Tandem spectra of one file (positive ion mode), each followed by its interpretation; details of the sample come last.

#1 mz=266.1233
m=87.0453 h=19
m=97.0295 h=17
m=98.0605 h=49 <C5H8NO+>
m=116.0709 h=16 <C5H10NO2+>
m=128.0709 h=35 <C6H10NO2+>
m=182.0807 h=23 <C9H12NO3+ loss of CH8O4>
m=194.0827 h=20
m=212.0917 h=14 <C10H14NO4+ loss of 3 H2O>
m=230.1024 h=51 <C10H16NO5+ loss of 2 H2O>
m=248.1127 h=100 <C10H18NO6+ loss of H2O>
Annotation: Ion formula C10H20NO7+; adduct and structure open. Confidence 1.00. tR 0.3 min.

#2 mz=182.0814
m=91.0550 h=100 <C7H7+ benzyl/tropylium>
m=92.0583 h=7
m=95.0500 h=45 <C6H7O+ (*c1ccc(O)cc1)>
m=107.0502 h=23 <C7H7O+ hydroxybenzyl>
m=109.0649 h=6 <C7H9O+ (*Cc1ccc(O)cc1)>
m=118.0651 h=8 <C8H8N+ loss of CH2O2 + H2O>
m=119.0495 h=75 <C8H7O+ loss of CH5NO2>
m=123.0441 h=58 <C7H7O2+ loss of C2H5NO>
m=136.0758 h=93 <C8H10NO+ tyrosine immonium>
m=147.0439 h=10 <C9H7O2+ loss of H2O + NH3>
Annotation: [M+H]+ of Tyrosine (C9H11NO3); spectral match. NC(Cc1ccc(O)cc1)C(=O)O May be an in-source fragment of scan 1. tR 0.4 min.

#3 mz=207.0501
m=68.9986 h=35
m=87.0085 h=10 <C3H3O3+>
m=101.0237 h=63 <C4H5O3+>
m=111.0080 h=100 <C5H3O3+ loss of C2H8O4>
m=116.0490 h=18
m=119.0337 h=18 <C4H7O4+ loss of C3H4O3>
m=129.0178 h=31 <C5H5O4+ loss of C2H6O3>
m=139.0025 h=84
m=143.0344 h=52 <C6H7O4+ loss of CH2O2 + H2O>
m=144.0444 h=8
Annotation: Likely formula C7H10O7 ([M+H]+, ion C7H11O7+). Confidence 0.99. tR 0.5 min.
Ranked candidates for C7H10O7 [M+H]+: 2-hydroxy-2-(2-methoxy-2-oxoethyl)butanedioic acid, COC(=O)CC(O)(CC(=O)O)C(=O)O, p=0.37; 3-Hydroxy-3-(methoxycarbonyl)pentanedioic acid, COC(=O)C(O)(CC(=O)O)CC(=O)O, p=0.06; not listed, p=0.57

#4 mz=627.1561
m=303.0497 h=100 <C15H11O7+>
m=304.0532 h=17
m=305.0559 h=3
m=465.1028 h=10 <C21H21O12+>
m=466.1055 h=3
Annotation: Ion formula C27H31O17+; adduct and structure open. Confidence 0.99. tR 0.5 min.
Ranked candidates: Delphinidin 3,5-diglucoside, OCC1OC(Oc2cc3c(OC4OC(CO)C(O)C(O)C4O)cc(O)cc3[o+]c2-c2cc(O)c(O)c(O)c2)C(O)C(O)C1O as [M]+, p=0.09; q-Gal-glu, O=c1c(OC2OC(CO)C(O)C(O)C2O)c(-c2ccc(O)c(O)c2)oc2cc(OC3OC(CO)C(O)C(O)C3O)cc(O)c12 as [M+H]+, p=0.08; not listed, p=0.83

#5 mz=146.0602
m=77.0397 h=4
m=91.0550 h=35 <C7H7+ loss of C2HNO>
m=101.0385 h=3
m=103.0549 h=9 <C8H7+ loss of HNCO>
m=105.0449 h=5
m=117.0574 h=27 <C8H7N+•>
m=118.0651 h=15 <C8H8N+ loss of CO>
m=128.0497 h=100 <C9H6N+ loss of H2O>
m=129.0473 h=18
m=146.0601 h=39 <C9H8NO+ precursor>
Annotation: Ion formula C9H8NO+; adduct and structure open. Class: Isoquinolines and derivatives. Confidence 1.00. tR 0.6 min.

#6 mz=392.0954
m=127.0394 h=3
m=146.0600 h=8 <C9H8NO+>
m=162.0590 h=3
m=168.0425 h=4
m=170.0228 h=3
m=203.0527 h=16 <C6H12NaO6+>
m=213.0411 h=4
m=230.0420 h=100 <C10H9NNaO4+>
m=231.0456 h=11
m=392.0952 h=53 <C16H19NNaO9+ precursor>
Annotation: Likely formula C16H19NO9 ([M+Na]+, ion C16H19NNaO9+). Confidence 0.95. tR 0.6 min.
Ranked candidates for C16H19NO9 [M+Na]+: O=C(O)CC1(OC2OC(CO)C(O)C(O)C2O)C(=O)Nc2ccccc21, p=0.16; not listed, p=0.84

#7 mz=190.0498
m=91.0563 h=16
m=103.0536 h=4
m=111.0085 h=5 <C5H3O3+ loss of C5H5N>
m=117.0573 h=7
m=118.0641 h=16
m=128.0494 h=100 <C9H6N+ loss of CH2O3>
m=129.0484 h=10
m=139.0037 h=3
m=146.0606 h=83 <C9H8NO+ loss of CO2>
m=147.0646 h=11
Annotation: Ion formula C10H8NO3+; adduct and structure open. Confidence 1.00. tR 0.6 min.
Ranked candidates: 2-hydroxyquinolin-1-ium-1-carboxylic acid, O=C(O)[n+]1c(O)ccc2ccccc21 as [M+H]+, p=0.23; quinolin-8-yl hydrogen carbonate, O=C(O)Oc1cccc2cccnc12 as [M+H]+, p=0.13; 1-oxoisoquinoline-2-carboxylic acid, O=C(O)n1ccc2ccccc2c1=O as [M+H]+, p=0.10; 4-oxoquinoline-1-carboxylic acid, O=C(O)n1ccc(=O)c2ccccc21 as [M+H]+, p=0.07; not listed, p=0.47

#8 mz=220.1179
m=90.0555 h=25 <C3H8NO2+>
m=95.0499 h=18 <C6H7O+>
m=98.0247 h=41 <C4H4NO2+>
m=124.0760 h=100 <C7H10NO+ loss of C2H8O4>
m=130.0655 h=13 <C9H8N+ loss of H10O5>
m=132.0445 h=15 <C8H6NO+ loss of CH12O4>
m=142.0862 h=26 <C7H12NO2+ loss of C2H6O3>
m=158.0592 h=13
m=184.0977 h=14 <C9H14NO3+ loss of 2 H2O>
m=202.1065 h=22
Annotation: C9H17NO5, seen as [M+H]+; assigned to pantothenic acid, CC(C)(CO)C(O)C(=O)NCCC(=O)O. Class: Organooxygen compounds. Confidence 0.93. tR 0.6 min.
Ranked candidates for C9H17NO5 [M+H]+: pantothenic acid, CC(C)(CO)C(O)C(=O)NCCC(=O)O, p=0.93; not listed, p=0.07

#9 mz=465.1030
m=139.0392 h=14 <C7H7O3+>
m=151.0391 h=3
m=153.0176 h=8 <C7H5O4+>
m=219.0288 h=5 <C11H7O5+>
m=242.1010 h=9
m=243.1021 h=4
m=261.0380 h=3
m=287.0540 h=3
m=303.0496 h=100 <C15H11O7+>
m=304.0534 h=22
Annotation: Ion formula C21H21O12+; adduct and structure open. Class: Flavonoids. Confidence 0.99. tR 0.7 min.

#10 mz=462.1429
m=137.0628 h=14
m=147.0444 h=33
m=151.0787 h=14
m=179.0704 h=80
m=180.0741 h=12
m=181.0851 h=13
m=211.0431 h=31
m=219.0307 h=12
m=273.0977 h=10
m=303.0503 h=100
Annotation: Unassigned. tR 0.8 min.

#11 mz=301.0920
m=95.0500 h=20 <C6H7O+>
m=121.0291 h=20 <C7H5O2+>
m=127.0380 h=2
m=139.0389 h=100 <C7H7O3+>
m=140.0419 h=9
Annotation: Likely formula C13H16O8 ([M+H]+, ion C13H17O8+). Confidence 0.98. tR 0.8 min.
Ranked candidates for C13H16O8 [M+H]+: Benzoic acid + 1O, O-Hex, O=C(O)c1ccc(OC2OC(CO)C(O)C(O)C2O)cc1, p=0.10; 1-(4-Hydroxybenzoyl)glucose, O=C(OC1OC(CO)C(O)C(O)C1O)c1ccc(O)cc1, p=0.09; not listed, p=0.81

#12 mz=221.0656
m=68.9984 h=23
m=111.0078 h=87 <C5H3O3+>
m=115.0395 h=16 <C5H7O3+>
m=119.0349 h=8 <C4H7O4+>
m=129.0182 h=36 <C5H5O4+ loss of C3H8O3>
m=133.0496 h=16 <C5H9O4+ loss of C3H4O3>
m=136.0616 h=50
m=139.0024 h=100
m=148.0616 h=25
m=157.0495 h=22 <C7H9O4+ loss of CH2O2 + H2O>
Annotation: Likely formula C8H12O7 ([M+H]+, ion C8H13O7+). Confidence 0.98. tR 0.9 min.
Ranked candidates for C8H12O7 [M+H]+: 2-(2-ethoxy-2-oxoethyl)-2-hydroxybutanedioic acid, CCOC(=O)CC(O)(CC(=O)O)C(=O)O, p=0.40; Citronensauredimethylester, COC(=O)CC(O)(CC(=O)OC)C(=O)O, p=0.04; 3-ethoxycarbonyl-3-hydroxypentanedioic acid, CCOC(=O)C(O)(CC(=O)O)CC(=O)O, p=0.03; not listed, p=0.53

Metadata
Source given for the study: food metagenome
Acquired on: maXis
Sample: material: Pomegranate_raw; extract: ethanol; method: C18 RP-UHPLC, positive mode LC-MS/MS, Bruker maXis Impact; food description: pomegranite
Project: GFOP - Food - Plate22 grain complex
Keywords: Global FoodOmics, GFOP, grain, complex, metabolome, microbiome
